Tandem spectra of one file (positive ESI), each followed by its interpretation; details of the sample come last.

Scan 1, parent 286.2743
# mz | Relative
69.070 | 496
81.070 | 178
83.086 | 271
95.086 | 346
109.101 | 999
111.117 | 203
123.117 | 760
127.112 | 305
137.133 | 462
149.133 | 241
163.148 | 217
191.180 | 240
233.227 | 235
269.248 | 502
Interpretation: C17H36NO2+; most likely C17H32O2 as [M+NH4]+. No structure assigned. Elutes at 5.5 min.
Assigned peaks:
  269.248 C17H33O2+ (NH3 lost)
  233.227 C17H29+ (2 H2O + NH3 lost)
  191.180 C14H23+ (C3H13NO2 lost)
  149.133 C11H17+
  137.133 C10H17+
  127.112 C8H15O+
  123.117 C9H15+
  111.117 C8H15+
  109.101 C8H13+
  95.086 C7H11+
  83.086 C6H11+
  81.070 C6H9+
  69.070 C5H9+

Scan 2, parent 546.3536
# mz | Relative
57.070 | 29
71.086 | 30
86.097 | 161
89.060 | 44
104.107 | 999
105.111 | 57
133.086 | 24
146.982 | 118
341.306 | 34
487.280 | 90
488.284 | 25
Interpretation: C26H54NO7P, seen as [M+Na]+: LPC 18:0. Branching and the place of the chain on the backbone are not determined. Elutes at 5.6 min.
Assigned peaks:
  487.280 C23H45NaO7P+ (C3H9N lost)
  341.306 C21H41O3+
  146.982 C2H5NaO4P+
  104.107 C5H14NO+
  86.097 C5H12N+
  71.086 C5H11+
  57.070 C4H9+

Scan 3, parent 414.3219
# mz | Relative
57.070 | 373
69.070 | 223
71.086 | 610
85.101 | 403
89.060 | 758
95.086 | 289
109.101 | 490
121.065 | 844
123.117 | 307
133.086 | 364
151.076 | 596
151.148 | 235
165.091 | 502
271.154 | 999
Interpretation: Composition C23H44NO5+; not identified further. Elutes at 5.7 min.
Assigned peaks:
  271.154 C14H23O5+
  165.091 C10H13O2+
  151.148 C11H19+
  151.076 C9H11O2+
  123.117 C9H15+
  121.065 C8H9O+
  109.101 C8H13+
  95.086 C7H11+
  85.101 C6H13+
  71.086 C5H11+
  69.070 C5H9+
  57.070 C4H9+

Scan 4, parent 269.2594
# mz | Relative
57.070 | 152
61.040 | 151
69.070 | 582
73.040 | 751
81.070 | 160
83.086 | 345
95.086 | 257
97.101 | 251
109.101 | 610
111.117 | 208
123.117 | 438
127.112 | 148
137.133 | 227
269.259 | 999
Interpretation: Ion formula probably C16H33N2O+. Elutes at 5.6 min.
Assigned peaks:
  269.259 C16H33N2O+ precursor
  137.133 C10H17+
  127.112 C8H15O+
  123.117 C9H15+
  111.117 C8H15+
  109.101 C8H13+
  97.101 C7H13+
  95.086 C7H11+
  83.086 C6H11+
  81.070 C6H9+
  73.040 C2H5N2O+
  69.070 C5H9+
  57.070 C4H9+

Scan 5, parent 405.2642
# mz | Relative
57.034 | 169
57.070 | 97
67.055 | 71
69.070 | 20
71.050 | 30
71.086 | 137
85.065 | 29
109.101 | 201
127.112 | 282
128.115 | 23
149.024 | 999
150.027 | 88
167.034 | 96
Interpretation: C24H37O5+; most likely C24H36O5 as [M+H]+. No structure assigned. Likely class: Benzene and substituted derivatives. Elutes at 5.4 min.
Assigned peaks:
  167.034 C8H7O4+
  149.024 C8H5O3+
  127.112 C8H15O+
  109.101 C8H13+
  71.086 C5H11+
  67.055 C5H7+
  57.070 C4H9+
  57.034 C3H5O+

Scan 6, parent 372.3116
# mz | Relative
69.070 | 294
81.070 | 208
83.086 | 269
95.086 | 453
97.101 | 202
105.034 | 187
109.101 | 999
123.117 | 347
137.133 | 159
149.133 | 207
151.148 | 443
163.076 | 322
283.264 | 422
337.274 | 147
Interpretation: C21H42NO4+; most likely C21H38O4 as [M+NH4]+. No structure assigned. Elutes at 5.4 min.
Assigned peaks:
  337.274 C21H37O3+ (H2O + NH3 lost)
  283.264 C18H35O2+ (C3H7NO2 lost)
  163.076 C10H11O2+
  151.148 C11H19+
  149.133 C11H17+
  137.133 C10H17+
  123.117 C9H15+
  109.101 C8H13+
  105.034 C7H5O+
  97.101 C7H13+
  95.086 C7H11+
  83.086 C6H11+
  81.070 C6H9+
  69.070 C5H9+

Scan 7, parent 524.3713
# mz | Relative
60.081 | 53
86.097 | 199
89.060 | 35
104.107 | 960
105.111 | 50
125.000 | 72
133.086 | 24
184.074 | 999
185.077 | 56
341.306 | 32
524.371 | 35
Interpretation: [M+H]+ of LPC 18:0, C26H54NO7P (rule-based lipid annotation). Elutes at 5.7 min.
Assigned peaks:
  524.371 C26H55NO7P+ precursor
  184.074 C5H15NO4P+
  125.000 C2H6O4P+
  104.107 C5H14NO+
  86.097 C5H12N+
  60.081 C3H10N+

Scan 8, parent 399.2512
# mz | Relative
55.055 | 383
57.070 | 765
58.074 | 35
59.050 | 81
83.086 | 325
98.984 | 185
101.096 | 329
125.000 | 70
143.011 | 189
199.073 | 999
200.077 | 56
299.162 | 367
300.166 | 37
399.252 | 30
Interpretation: [M+H]+ of C18H39O7P: Tri(butoxyethyl)phosphate, CCCCOCCOP(=O)(OCCOCCCC)OCCOCCCC. Likely class: Organic phosphoric acids and derivatives. Elutes at 5.5 min.
Assigned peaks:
  399.252 C18H40O7P+ precursor
  299.162 C12H28O6P+ (*OP(=O)(OCCOCCCC)OCCOCCCC)
  199.073 C6H16O5P+
  143.011 C2H8O5P+
  125.000 C2H6O4P+
  101.096 C6H13O+ (*CCOCCCC)
  98.984 H4O4P+
  83.086 C6H11+
  59.050 C3H7O+
  57.070 C4H9+ (*CCCC)
  55.055 C4H7+
Possible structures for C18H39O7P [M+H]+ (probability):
  97% Tri(butoxyethyl)phosphate, CCCCOCCOP(=O)(OCCOCCCC)OCCOCCCC
  3% not listed

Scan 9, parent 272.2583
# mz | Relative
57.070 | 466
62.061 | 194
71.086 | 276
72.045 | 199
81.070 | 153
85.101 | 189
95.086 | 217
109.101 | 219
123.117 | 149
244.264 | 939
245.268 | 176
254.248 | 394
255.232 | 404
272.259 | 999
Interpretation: C16H34NO2+; most likely C16H33NO2 as [M+H]+. No structure assigned. Elutes at 5.6 min.
Assigned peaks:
  272.259 C16H34NO2+ precursor
  255.232 C16H31O2+ (NH3 lost)
  254.248 C16H32NO+ (H2O lost)
  244.264 C15H34NO+ (CO lost)
  123.117 C9H15+
  109.101 C8H13+
  95.086 C7H11+
  85.101 C6H13+
  81.070 C6H9+
  72.045 C3H6NO+
  71.086 C5H11+
  62.061 C2H8NO+
  57.070 C4H9+

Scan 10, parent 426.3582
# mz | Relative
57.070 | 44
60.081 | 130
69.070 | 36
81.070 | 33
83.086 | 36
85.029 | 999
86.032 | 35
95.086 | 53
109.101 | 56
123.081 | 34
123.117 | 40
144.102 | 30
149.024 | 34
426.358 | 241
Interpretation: Composition C25H48NO4+; not identified further. Likely class: Fatty Acyls. Elutes at 5.5 min.
Assigned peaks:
  426.358 C25H48NO4+ precursor
  109.101 C8H13+
  95.086 C7H11+
  85.029 C4H5O2+
  60.081 C3H10N+
  57.070 C4H9+

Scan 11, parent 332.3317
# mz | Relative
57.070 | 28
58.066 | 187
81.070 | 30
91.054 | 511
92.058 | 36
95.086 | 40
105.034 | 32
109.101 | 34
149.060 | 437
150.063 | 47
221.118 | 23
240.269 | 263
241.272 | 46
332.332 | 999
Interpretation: Composition C23H42N+; not identified further. Likely class: Benzene and substituted derivatives. Elutes at 5.5 min.
Assigned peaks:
  332.332 C23H42N+ precursor
  240.269 C16H34N+ (C7H8 lost)
  109.101 C8H13+
  95.086 C7H11+
  91.054 C7H7+
  81.070 C6H9+
  58.066 C3H8N+
  57.070 C4H9+

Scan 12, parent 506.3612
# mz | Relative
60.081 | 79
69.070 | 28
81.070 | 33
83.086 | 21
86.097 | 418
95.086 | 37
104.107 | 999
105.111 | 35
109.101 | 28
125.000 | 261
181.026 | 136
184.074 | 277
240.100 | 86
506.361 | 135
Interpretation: C26H53NO6P+; most likely C26H52NO6P as [M+H]+. No structure assigned. Likely class: Glycerophospholipids. Elutes at 5.4 min.
Assigned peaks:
  506.361 C26H53NO6P+ precursor
  240.100 C8H19NO5P+
  184.074 C5H15NO4P+
  181.026 C5H10O5P+
  125.000 C2H6O4P+
  104.107 C5H14NO+
  86.097 C5H12N+
  60.081 C3H10N+

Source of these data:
Species: Mus musculus
Acquired on: Q Exactive
Preparation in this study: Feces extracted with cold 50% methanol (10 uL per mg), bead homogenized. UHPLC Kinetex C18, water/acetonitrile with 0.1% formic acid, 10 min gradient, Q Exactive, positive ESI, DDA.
Method: C18 positive mode DDA Q Exactive
Material: feces
Project: Maternal Infant Mouse Antibiotics
